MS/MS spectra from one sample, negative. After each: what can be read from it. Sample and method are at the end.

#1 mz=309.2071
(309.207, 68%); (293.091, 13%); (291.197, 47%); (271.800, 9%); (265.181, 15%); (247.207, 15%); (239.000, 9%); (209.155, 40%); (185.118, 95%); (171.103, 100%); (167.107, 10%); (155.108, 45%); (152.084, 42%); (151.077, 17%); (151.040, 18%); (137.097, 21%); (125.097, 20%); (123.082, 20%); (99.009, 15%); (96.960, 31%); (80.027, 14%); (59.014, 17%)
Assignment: Ion formula C18H29O4-; adduct and structure open. CE 27.5.
Peak formulas, by exact mass: m/z 59.014 C2H3O2-; m/z 80.027 C5H4O-•; m/z 99.009 C4H3O3-; m/z 123.082 C8H11O- (loss of C10H18O3); m/z 125.097 C8H13O- (loss of C10H16O3); m/z 137.097 C9H13O- (loss of C9H16O3); m/z 151.040 C8H7O3- (loss of C10H22O); m/z 151.077 C9H11O2- (loss of C9H18O2); m/z 152.084 C9H12O2-•; m/z 155.108 C9H15O2- (loss of C9H14O2); m/z 167.107 C10H15O2- (loss of C8H14O2); m/z 171.103 C9H15O3- (loss of C9H14O); m/z 185.118 C10H17O3- (loss of C8H12O); m/z 209.155 C13H21O2- (loss of C5H8O2); m/z 247.207 C17H27O- (loss of CH2O3); m/z 265.181 C16H25O3- (loss of C2H4O); m/z 291.197 C18H27O3- (loss of H2O); m/z 309.207 C18H29O4- precursor

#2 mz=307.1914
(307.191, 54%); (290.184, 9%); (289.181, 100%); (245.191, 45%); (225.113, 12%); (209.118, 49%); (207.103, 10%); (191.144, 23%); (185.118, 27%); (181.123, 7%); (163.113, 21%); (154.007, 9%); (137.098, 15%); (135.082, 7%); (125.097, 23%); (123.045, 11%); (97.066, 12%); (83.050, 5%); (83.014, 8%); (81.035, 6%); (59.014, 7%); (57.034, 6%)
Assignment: Ion formula C18H27O4-; adduct and structure open. CE 27.5.
Peak formulas, by exact mass: m/z 57.034 C3H5O-; m/z 59.014 C2H3O2-; m/z 81.035 C5H5O-; m/z 83.014 C4H3O2-; m/z 83.050 C5H7O-; m/z 97.066 C6H9O-; m/z 123.045 C7H7O2- (loss of C11H20O2); m/z 125.097 C8H13O- (loss of C10H14O3); m/z 135.082 C9H11O- (loss of C9H16O3); m/z 137.098 C9H13O- (loss of C9H14O3); m/z 163.113 C11H15O- (loss of C7H12O3); m/z 181.123 C11H17O2- (loss of C7H10O2); m/z 185.118 C10H17O3- (loss of C8H10O); m/z 191.144 C13H19O- (loss of C5H8O3); m/z 207.103 C12H15O3- (loss of C6H12O); m/z 209.118 C12H17O3- (loss of C6H10O); m/z 225.113 C12H17O4- (loss of C6H10); m/z 245.191 C17H25O- (loss of CH2O3); m/z 289.181 C18H25O3- (loss of H2O); m/z 307.191 C18H27O4- precursor

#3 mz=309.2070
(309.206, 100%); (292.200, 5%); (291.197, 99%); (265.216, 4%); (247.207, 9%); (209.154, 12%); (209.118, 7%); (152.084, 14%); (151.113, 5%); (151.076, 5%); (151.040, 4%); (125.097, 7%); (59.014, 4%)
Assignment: Ion formula C18H29O4-; adduct and structure open. CE 27.5.
Peak formulas, by exact mass: m/z 59.014 C2H3O2-; m/z 125.097 C8H13O- (loss of C10H16O3); m/z 151.040 C8H7O3- (loss of C10H22O); m/z 151.076 C9H11O2- (loss of C9H18O2); m/z 151.113 C10H15O- (loss of C8H14O3); m/z 152.084 C9H12O2-•; m/z 209.118 C12H17O3- (loss of C6H12O); m/z 209.154 C13H21O2- (loss of C5H8O2); m/z 247.207 C17H27O- (loss of CH2O3); m/z 291.197 C18H27O3- (loss of H2O); m/z 309.206 C18H29O4- precursor

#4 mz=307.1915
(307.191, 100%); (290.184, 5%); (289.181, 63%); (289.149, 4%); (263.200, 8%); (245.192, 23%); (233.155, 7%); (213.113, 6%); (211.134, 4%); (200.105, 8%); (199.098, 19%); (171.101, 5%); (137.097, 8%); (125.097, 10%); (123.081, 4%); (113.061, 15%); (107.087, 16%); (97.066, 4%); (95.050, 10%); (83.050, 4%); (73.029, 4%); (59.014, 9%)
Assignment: Ion formula C18H27O4-; adduct and structure open. Class: Fatty Acyls. CE 27.5.
Peak formulas, by exact mass: m/z 59.014 C2H3O2-; m/z 73.029 C3H5O2-; m/z 83.050 C5H7O-; m/z 95.050 C6H7O-; m/z 97.066 C6H9O-; m/z 107.087 C8H11-; m/z 113.061 C6H9O2- (loss of C12H18O2); m/z 123.081 C8H11O- (loss of C10H16O3); m/z 125.097 C8H13O- (loss of C10H14O3); m/z 137.097 C9H13O- (loss of C9H14O3); m/z 199.098 C10H15O4- (loss of C8H12); m/z 211.134 C12H19O3- (loss of C6H8O); m/z 213.113 C11H17O4- (loss of C7H10); m/z 233.155 C15H21O2- (loss of C3H6O2); m/z 245.192 C17H25O- (loss of CH2O3); m/z 289.181 C18H25O3- (loss of H2O); m/z 307.191 C18H27O4- precursor

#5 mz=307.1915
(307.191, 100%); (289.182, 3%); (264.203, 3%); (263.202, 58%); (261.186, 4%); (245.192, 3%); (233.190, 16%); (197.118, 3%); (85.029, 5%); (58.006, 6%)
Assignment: Ion formula C18H27O4-; adduct and structure open. CE 27.5.
Peak formulas, by exact mass: m/z 85.029 C4H5O2-; m/z 197.118 C11H17O3- (loss of C7H10O); m/z 245.192 C17H25O- (loss of CH2O3); m/z 261.186 C17H25O2- (loss of CH2O2); m/z 263.202 C17H27O2- (loss of CO2); m/z 289.182 C18H25O3- (loss of H2O); m/z 307.191 C18H27O4- precursor

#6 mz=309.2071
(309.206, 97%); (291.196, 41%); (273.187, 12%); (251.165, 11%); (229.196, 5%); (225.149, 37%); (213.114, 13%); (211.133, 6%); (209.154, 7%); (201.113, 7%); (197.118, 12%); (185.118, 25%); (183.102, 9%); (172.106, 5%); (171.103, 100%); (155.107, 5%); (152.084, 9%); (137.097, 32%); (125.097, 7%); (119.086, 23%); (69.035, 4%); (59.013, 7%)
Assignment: Ion formula C18H29O4-; adduct and structure open. CE 27.5.
Peak formulas, by exact mass: m/z 59.013 C2H3O2-; m/z 69.035 C4H5O-; m/z 119.086 C9H11- (loss of C9H18O4); m/z 125.097 C8H13O- (loss of C10H16O3); m/z 137.097 C9H13O- (loss of C9H16O3); m/z 155.107 C9H15O2- (loss of C9H14O2); m/z 171.103 C9H15O3- (loss of C9H14O); m/z 183.102 C10H15O3- (loss of C8H14O); m/z 185.118 C10H17O3- (loss of C8H12O); m/z 197.118 C11H17O3- (loss of C7H12O); m/z 201.113 C10H17O4- (loss of C8H12); m/z 209.154 C13H21O2- (loss of C5H8O2); m/z 213.114 C11H17O4- (loss of C7H12); m/z 225.149 C13H21O3- (loss of C5H8O); m/z 229.196 C17H25- (loss of CH4O4); m/z 273.187 C18H25O2- (loss of 2 H2O); m/z 291.196 C18H27O3- (loss of H2O); m/z 309.206 C18H29O4- precursor

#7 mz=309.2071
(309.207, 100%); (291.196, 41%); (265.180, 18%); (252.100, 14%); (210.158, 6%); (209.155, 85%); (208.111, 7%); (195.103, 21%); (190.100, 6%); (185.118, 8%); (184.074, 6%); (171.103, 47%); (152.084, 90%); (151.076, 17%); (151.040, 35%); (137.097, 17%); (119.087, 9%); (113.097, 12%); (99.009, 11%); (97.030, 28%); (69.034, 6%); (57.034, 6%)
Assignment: Ion formula C18H29O4-; adduct and structure open. CE 27.5.
Peak formulas, by exact mass: m/z 57.034 C3H5O-; m/z 69.034 C4H5O-; m/z 97.030 C5H5O2-; m/z 99.009 C4H3O3-; m/z 113.097 C7H13O- (loss of C11H16O3); m/z 119.087 C9H11- (loss of C9H18O4); m/z 137.097 C9H13O- (loss of C9H16O3); m/z 151.040 C8H7O3- (loss of C10H22O); m/z 151.076 C9H11O2- (loss of C9H18O2); m/z 152.084 C9H12O2-•; m/z 171.103 C9H15O3- (loss of C9H14O); m/z 185.118 C10H17O3- (loss of C8H12O); m/z 195.103 C11H15O3- (loss of C7H14O); m/z 209.155 C13H21O2- (loss of C5H8O2); m/z 309.207 C18H29O4- precursor

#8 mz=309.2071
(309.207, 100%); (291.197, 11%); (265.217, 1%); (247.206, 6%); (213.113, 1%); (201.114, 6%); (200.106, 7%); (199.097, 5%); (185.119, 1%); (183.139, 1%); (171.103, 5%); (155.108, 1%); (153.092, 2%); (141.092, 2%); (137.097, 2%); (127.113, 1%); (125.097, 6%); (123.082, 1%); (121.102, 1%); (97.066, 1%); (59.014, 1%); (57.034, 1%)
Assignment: Ion formula C18H29O4-; adduct and structure open. CE 27.5.
Peak formulas, by exact mass: m/z 57.034 C3H5O-; m/z 59.014 C2H3O2-; m/z 97.066 C6H9O-; m/z 121.102 C9H13- (loss of C9H16O4); m/z 123.082 C8H11O- (loss of C10H18O3); m/z 125.097 C8H13O- (loss of C10H16O3); m/z 127.113 C8H15O- (loss of C10H14O3); m/z 137.097 C9H13O- (loss of C9H16O3); m/z 141.092 C8H13O2- (loss of C10H16O2); m/z 153.092 C9H13O2- (loss of C9H16O2); m/z 155.108 C9H15O2- (loss of C9H14O2); m/z 171.103 C9H15O3- (loss of C9H14O); m/z 183.139 C11H19O2- (loss of C7H10O2); m/z 185.119 C10H17O3- (loss of C8H12O); m/z 199.097 C10H15O4- (loss of C8H14); m/z 201.114 C10H17O4- (loss of C8H12); m/z 213.113 C11H17O4- (loss of C7H12); m/z 247.206 C17H27O- (loss of CH2O3); m/z 265.217 C17H29O2- (loss of CO2); m/z 291.197 C18H27O3- (loss of H2O); m/z 309.207 C18H29O4- precursor

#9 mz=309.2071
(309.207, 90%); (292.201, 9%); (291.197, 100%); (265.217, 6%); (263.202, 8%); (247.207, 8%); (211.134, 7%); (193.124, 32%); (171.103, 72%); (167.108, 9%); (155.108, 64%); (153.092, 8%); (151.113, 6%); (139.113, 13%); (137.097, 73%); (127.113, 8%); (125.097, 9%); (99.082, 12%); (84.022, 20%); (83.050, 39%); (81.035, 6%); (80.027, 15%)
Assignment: Ion formula C18H29O4-; adduct and structure open. CE 27.5.
Peak formulas, by exact mass: m/z 80.027 C5H4O-•; m/z 81.035 C5H5O-; m/z 83.050 C5H7O-; m/z 99.082 C6H11O-; m/z 125.097 C8H13O- (loss of C10H16O3); m/z 127.113 C8H15O- (loss of C10H14O3); m/z 137.097 C9H13O- (loss of C9H16O3); m/z 139.113 C9H15O- (loss of C9H14O3); m/z 151.113 C10H15O- (loss of C8H14O3); m/z 153.092 C9H13O2- (loss of C9H16O2); m/z 155.108 C9H15O2- (loss of C9H14O2); m/z 167.108 C10H15O2- (loss of C8H14O2); m/z 171.103 C9H15O3- (loss of C9H14O); m/z 193.124 C12H17O2- (loss of C6H12O2); m/z 211.134 C12H19O3- (loss of C6H10O); m/z 247.207 C17H27O- (loss of CH2O3); m/z 263.202 C17H27O2- (loss of CH2O2); m/z 265.217 C17H29O2- (loss of CO2); m/z 291.197 C18H27O3- (loss of H2O); m/z 309.207 C18H29O4- precursor

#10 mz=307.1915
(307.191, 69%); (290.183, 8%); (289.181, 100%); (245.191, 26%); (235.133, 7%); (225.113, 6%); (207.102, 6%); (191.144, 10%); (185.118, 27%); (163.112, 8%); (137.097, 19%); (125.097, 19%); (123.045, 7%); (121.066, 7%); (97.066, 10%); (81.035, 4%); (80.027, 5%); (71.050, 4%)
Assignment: Ion formula C18H27O4-; adduct and structure open. CE 27.5.
Peak formulas, by exact mass: m/z 71.050 C4H7O-; m/z 81.035 C5H5O-; m/z 97.066 C6H9O-; m/z 121.066 C8H9O- (loss of C10H18O3); m/z 123.045 C7H7O2- (loss of C11H20O2); m/z 125.097 C8H13O- (loss of C10H14O3); m/z 137.097 C9H13O- (loss of C9H14O3); m/z 163.112 C11H15O- (loss of C7H12O3); m/z 185.118 C10H17O3- (loss of C8H10O); m/z 191.144 C13H19O- (loss of C5H8O3); m/z 207.102 C12H15O3- (loss of C6H12O); m/z 225.113 C12H17O4- (loss of C6H10); m/z 245.191 C17H25O- (loss of CH2O3); m/z 289.181 C18H25O3- (loss of H2O); m/z 307.191 C18H27O4- precursor

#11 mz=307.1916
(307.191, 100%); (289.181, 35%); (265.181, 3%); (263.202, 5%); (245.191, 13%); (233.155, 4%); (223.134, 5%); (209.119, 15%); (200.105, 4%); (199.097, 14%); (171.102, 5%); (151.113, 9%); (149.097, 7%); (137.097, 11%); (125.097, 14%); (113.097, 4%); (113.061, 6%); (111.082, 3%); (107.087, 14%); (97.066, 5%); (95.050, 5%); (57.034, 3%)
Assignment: Ion formula C18H27O4-; adduct and structure open. Class: Fatty Acyls. CE 27.5.
Peak formulas, by exact mass: m/z 57.034 C3H5O-; m/z 95.050 C6H7O-; m/z 97.066 C6H9O-; m/z 107.087 C8H11-; m/z 111.082 C7H11O- (loss of C11H16O3); m/z 113.061 C6H9O2- (loss of C12H18O2); m/z 113.097 C7H13O- (loss of C11H14O3); m/z 125.097 C8H13O- (loss of C10H14O3); m/z 137.097 C9H13O- (loss of C9H14O3); m/z 149.097 C10H13O- (loss of C8H14O3); m/z 151.113 C10H15O- (loss of C8H12O3); m/z 171.102 C9H15O3- (loss of C9H12O); m/z 199.097 C10H15O4- (loss of C8H12); m/z 209.119 C12H17O3- (loss of C6H10O); m/z 223.134 C13H19O3- (loss of C5H8O); m/z 233.155 C15H21O2- (loss of C3H6O2); m/z 245.191 C17H25O- (loss of CH2O3); m/z 263.202 C17H27O2- (loss of CO2); m/z 265.181 C16H25O3- (loss of C2H2O); m/z 289.181 C18H25O3- (loss of H2O); m/z 307.191 C18H27O4- precursor

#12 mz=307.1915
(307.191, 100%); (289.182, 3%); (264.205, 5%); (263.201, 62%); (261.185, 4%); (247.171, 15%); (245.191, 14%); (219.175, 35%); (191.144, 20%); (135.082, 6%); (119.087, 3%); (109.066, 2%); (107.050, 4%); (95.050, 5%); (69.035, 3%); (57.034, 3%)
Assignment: Ion formula C18H27O4-; adduct and structure open. CE 27.5.
Peak formulas, by exact mass: m/z 57.034 C3H5O-; m/z 69.035 C4H5O-; m/z 95.050 C6H7O-; m/z 107.050 C7H7O-; m/z 109.066 C7H9O- (loss of C11H18O3); m/z 119.087 C9H11- (loss of C9H16O4); m/z 135.082 C9H11O- (loss of C9H16O3); m/z 191.144 C13H19O- (loss of C5H8O3); m/z 219.175 C15H23O- (loss of C3H4O3); m/z 245.191 C17H25O- (loss of CH2O3); m/z 247.171 C16H23O2- (loss of C2H4O2); m/z 263.201 C17H27O2- (loss of CO2); m/z 289.182 C18H25O3- (loss of H2O); m/z 307.191 C18H27O4- precursor

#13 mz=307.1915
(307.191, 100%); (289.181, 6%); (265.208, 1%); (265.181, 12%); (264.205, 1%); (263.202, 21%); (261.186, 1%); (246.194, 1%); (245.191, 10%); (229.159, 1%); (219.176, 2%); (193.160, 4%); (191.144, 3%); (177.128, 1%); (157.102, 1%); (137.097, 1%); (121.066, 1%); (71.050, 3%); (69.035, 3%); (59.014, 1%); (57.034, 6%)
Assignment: Ion formula C18H27O4-; adduct and structure open. CE 27.5.
Peak formulas, by exact mass: m/z 57.034 C3H5O-; m/z 59.014 C2H3O2-; m/z 69.035 C4H5O-; m/z 71.050 C4H7O-; m/z 121.066 C8H9O- (loss of C10H18O3); m/z 137.097 C9H13O- (loss of C9H14O3); m/z 157.102 C12H13- (loss of C6H14O4); m/z 177.128 C12H17O- (loss of C6H10O3); m/z 191.144 C13H19O- (loss of C5H8O3); m/z 193.160 C13H21O- (loss of C5H6O3); m/z 219.176 C15H23O- (loss of C3H4O3); m/z 245.191 C17H25O- (loss of CH2O3); m/z 261.186 C17H25O2- (loss of CH2O2); m/z 263.202 C17H27O2- (loss of CO2); m/z 265.181 C16H25O3- (loss of C2H2O); m/z 289.181 C18H25O3- (loss of H2O); m/z 307.191 C18H27O4- precursor

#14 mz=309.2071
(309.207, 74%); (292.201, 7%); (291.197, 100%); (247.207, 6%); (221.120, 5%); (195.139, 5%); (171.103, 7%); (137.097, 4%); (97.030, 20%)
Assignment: Ion formula C18H29O4-; adduct and structure open. Class: Fatty Acyls. CE 27.5.
Peak formulas, by exact mass: m/z 97.030 C5H5O2-; m/z 137.097 C9H13O- (loss of C9H16O3); m/z 171.103 C9H15O3- (loss of C9H14O); m/z 195.139 C12H19O2- (loss of C6H10O2); m/z 221.120 C13H17O3- (loss of C5H12O); m/z 247.207 C17H27O- (loss of CH2O3); m/z 291.197 C18H27O3- (loss of H2O); m/z 309.207 C18H29O4- precursor

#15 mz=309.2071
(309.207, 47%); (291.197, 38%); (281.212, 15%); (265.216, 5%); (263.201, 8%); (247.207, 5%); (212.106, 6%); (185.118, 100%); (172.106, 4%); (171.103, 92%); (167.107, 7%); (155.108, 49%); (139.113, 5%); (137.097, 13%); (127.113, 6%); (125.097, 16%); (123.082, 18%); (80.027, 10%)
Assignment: Ion formula C18H29O4-; adduct and structure open. CE 27.5.
Peak formulas, by exact mass: m/z 80.027 C5H4O-•; m/z 123.082 C8H11O- (loss of C10H18O3); m/z 125.097 C8H13O- (loss of C10H16O3); m/z 127.113 C8H15O- (loss of C10H14O3); m/z 137.097 C9H13O- (loss of C9H16O3); m/z 139.113 C9H15O- (loss of C9H14O3); m/z 155.108 C9H15O2- (loss of C9H14O2); m/z 167.107 C10H15O2- (loss of C8H14O2); m/z 171.103 C9H15O3- (loss of C9H14O); m/z 185.118 C10H17O3- (loss of C8H12O); m/z 247.207 C17H27O- (loss of CH2O3); m/z 263.201 C17H27O2- (loss of CH2O2); m/z 281.212 C17H29O3- (loss of CO); m/z 291.197 C18H27O3- (loss of H2O); m/z 309.207 C18H29O4- precursor

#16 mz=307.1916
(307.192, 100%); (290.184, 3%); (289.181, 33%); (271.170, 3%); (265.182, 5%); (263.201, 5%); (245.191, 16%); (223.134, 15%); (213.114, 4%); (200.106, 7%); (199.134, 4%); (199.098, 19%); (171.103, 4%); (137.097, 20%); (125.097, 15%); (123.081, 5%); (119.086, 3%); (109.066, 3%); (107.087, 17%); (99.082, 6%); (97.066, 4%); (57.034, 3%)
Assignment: Ion formula C18H27O4-; adduct and structure open. Class: Fatty Acyls. CE 27.5.
Peak formulas, by exact mass: m/z 57.034 C3H5O-; m/z 97.066 C6H9O-; m/z 99.082 C6H11O-; m/z 107.087 C8H11-; m/z 109.066 C7H9O- (loss of C11H18O3); m/z 119.086 C9H11- (loss of C9H16O4); m/z 123.081 C8H11O- (loss of C10H16O3); m/z 125.097 C8H13O- (loss of C10H14O3); m/z 137.097 C9H13O- (loss of C9H14O3); m/z 171.103 C9H15O3- (loss of C9H12O); m/z 199.098 C10H15O4- (loss of C8H12); m/z 199.134 C11H19O3- (loss of C7H8O); m/z 213.114 C11H17O4- (loss of C7H10); m/z 223.134 C13H19O3- (loss of C5H8O); m/z 245.191 C17H25O- (loss of CH2O3); m/z 263.201 C17H27O2- (loss of CO2); m/z 265.182 C16H25O3- (loss of C2H2O); m/z 271.170 C18H23O2- (loss of 2 H2O); m/z 289.181 C18H25O3- (loss of H2O); m/z 307.192 C18H27O4- precursor

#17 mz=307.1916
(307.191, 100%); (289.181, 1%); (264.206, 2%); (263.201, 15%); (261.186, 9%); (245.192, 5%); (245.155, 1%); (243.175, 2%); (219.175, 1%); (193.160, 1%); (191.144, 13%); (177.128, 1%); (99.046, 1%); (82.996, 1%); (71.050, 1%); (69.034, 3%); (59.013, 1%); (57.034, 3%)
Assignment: Ion formula C18H27O4-; adduct and structure open. CE 27.5.
Peak formulas, by exact mass: m/z 57.034 C3H5O-; m/z 59.013 C2H3O2-; m/z 69.034 C4H5O-; m/z 71.050 C4H7O-; m/z 99.046 C5H7O2-; m/z 177.128 C12H17O- (loss of C6H10O3); m/z 191.144 C13H19O- (loss of C5H8O3); m/z 193.160 C13H21O- (loss of C5H6O3); m/z 219.175 C15H23O- (loss of C3H4O3); m/z 245.155 C16H21O2- (loss of C2H6O2); m/z 245.192 C17H25O- (loss of CH2O3); m/z 261.186 C17H25O2- (loss of CH2O2); m/z 263.201 C17H27O2- (loss of CO2); m/z 289.181 C18H25O3- (loss of H2O); m/z 307.191 C18H27O4- precursor

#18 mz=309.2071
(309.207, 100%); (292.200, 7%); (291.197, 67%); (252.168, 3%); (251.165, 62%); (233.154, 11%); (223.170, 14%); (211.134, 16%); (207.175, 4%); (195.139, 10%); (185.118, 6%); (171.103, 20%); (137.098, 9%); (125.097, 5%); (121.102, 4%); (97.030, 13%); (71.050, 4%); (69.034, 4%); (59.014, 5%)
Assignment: Ion formula C18H29O4-; adduct and structure open. CE 27.5.
Peak formulas, by exact mass: m/z 59.014 C2H3O2-; m/z 69.034 C4H5O-; m/z 71.050 C4H7O-; m/z 97.030 C5H5O2-; m/z 121.102 C9H13- (loss of C9H16O4); m/z 125.097 C8H13O- (loss of C10H16O3); m/z 137.098 C9H13O- (loss of C9H16O3); m/z 171.103 C9H15O3- (loss of C9H14O); m/z 185.118 C10H17O3- (loss of C8H12O); m/z 195.139 C12H19O2- (loss of C6H10O2); m/z 207.175 C14H23O- (loss of C4H6O3); m/z 211.134 C12H19O3- (loss of C6H10O); m/z 223.170 C14H23O2- (loss of C4H6O2); m/z 233.154 C15H21O2- (loss of C3H8O2); m/z 251.165 C15H23O3- (loss of C3H6O); m/z 291.197 C18H27O3- (loss of H2O); m/z 309.207 C18H29O4- precursor

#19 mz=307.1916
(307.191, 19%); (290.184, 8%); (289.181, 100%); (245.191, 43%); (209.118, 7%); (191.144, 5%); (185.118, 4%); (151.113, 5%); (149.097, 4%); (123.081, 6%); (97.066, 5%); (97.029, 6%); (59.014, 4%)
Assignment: Ion formula C18H27O4-; adduct and structure open. CE 27.5.
Peak formulas, by exact mass: m/z 59.014 C2H3O2-; m/z 97.029 C5H5O2-; m/z 97.066 C6H9O-; m/z 123.081 C8H11O- (loss of C10H16O3); m/z 149.097 C10H13O- (loss of C8H14O3); m/z 151.113 C10H15O- (loss of C8H12O3); m/z 185.118 C10H17O3- (loss of C8H10O); m/z 191.144 C13H19O- (loss of C5H8O3); m/z 209.118 C12H17O3- (loss of C6H10O); m/z 245.191 C17H25O- (loss of CH2O3); m/z 289.181 C18H25O3- (loss of H2O); m/z 307.191 C18H27O4- precursor

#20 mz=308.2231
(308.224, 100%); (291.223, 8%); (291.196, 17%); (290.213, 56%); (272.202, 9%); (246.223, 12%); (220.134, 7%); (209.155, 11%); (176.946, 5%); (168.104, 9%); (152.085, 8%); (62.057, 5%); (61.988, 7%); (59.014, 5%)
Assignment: Ion formula C18H30NO3-; adduct and structure open. CE 27.5.
Peak formulas, by exact mass: m/z 59.014 C2H3O2-; m/z 152.085 C9H12O2-•; m/z 168.104 C9H14NO2- (loss of C9H16O); m/z 209.155 C13H21O2- (loss of C5H9NO); m/z 220.134 C13H18NO2- (loss of C5H12O); m/z 246.223 C17H28N- (loss of CH2O3); m/z 272.202 C18H26NO- (loss of 2 H2O); m/z 290.213 C18H28NO2- (loss of H2O); m/z 308.224 C18H30NO3- precursor

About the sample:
Species named by the depositors: Sagittaria trifolia
Acquired on: Q Exactive
Project: Reference metabolome of Sagittaria trifolia, several tissues, redundant spectra removed
